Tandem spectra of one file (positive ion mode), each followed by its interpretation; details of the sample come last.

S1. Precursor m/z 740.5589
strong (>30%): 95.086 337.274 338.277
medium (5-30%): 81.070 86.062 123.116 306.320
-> Ion formula C42H79NO7P+; adduct and structure open. Confidence 0.99. Retention 14.5 min. Collision energy 30.
Annotated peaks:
  337.274 = C21H37O3+
  123.116 = C9H15+
  95.086 = C7H11+
  81.070 = C6H9+

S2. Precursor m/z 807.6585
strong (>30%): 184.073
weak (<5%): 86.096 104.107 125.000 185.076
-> Ion formula C44H92N2O8P+; adduct and structure open. Confidence 1.00. Retention 14.5 min. Collision energy 30.
Annotated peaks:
  184.073 = C5H15NO4P+

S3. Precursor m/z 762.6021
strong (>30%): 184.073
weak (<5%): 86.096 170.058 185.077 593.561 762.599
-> Level 3: PC 34:0 | C42H84NO8P | [M+H]+. Retention 14.5 min. Collision energy 30.
Annotated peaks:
  762.599 = C42H85NO8P+ precursor
  184.073 = C5H15NO4P+

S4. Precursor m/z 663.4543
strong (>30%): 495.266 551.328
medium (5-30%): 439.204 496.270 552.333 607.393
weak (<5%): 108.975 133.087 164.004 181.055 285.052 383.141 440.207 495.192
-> [M+H]+ of Tris(2,4-di-tert-butylphenyl)phosphate (C42H63O4P); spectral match. CC(C)(C)c1ccc(OP(=O)(Oc2ccc(C(C)(C)C)cc2C(C)(C)C)Oc2ccc(C(C)(C)C)cc2C(C)(C)C)c(C(C)(C)C)c1. Retention 14.5 min. Collision energy 30.
Annotated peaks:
  551.328 = C34H48O4P+
  495.266 = C30H40O4P+
  439.204 = C26H32O4P+
  383.141 = C22H24O4P+

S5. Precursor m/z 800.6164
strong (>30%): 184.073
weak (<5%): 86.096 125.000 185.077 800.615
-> Likely formula C45H86NO8P ([M+H]+, ion C45H87NO8P+). Confidence 0.98. Retention 14.5 min. Collision energy 30.
Annotated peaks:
  800.615 = C45H87NO8P+ precursor
  184.073 = C5H15NO4P+

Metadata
Source: Caenorhabditis elegans
Instrument: Thermo Orbitrap ID-X Tribrid
Sample: time: day 1 adult; method: positive mode lipidomics, C18; genotype: wild type; medium: NGM plates with OP50, 51 mM NaCl; material: whole worms (day 1 adults); chromatography: Reversed phase; Thermo Accucore Vanquish C18+ UHPLC (100 x 2.1mm, 1.5um)
Data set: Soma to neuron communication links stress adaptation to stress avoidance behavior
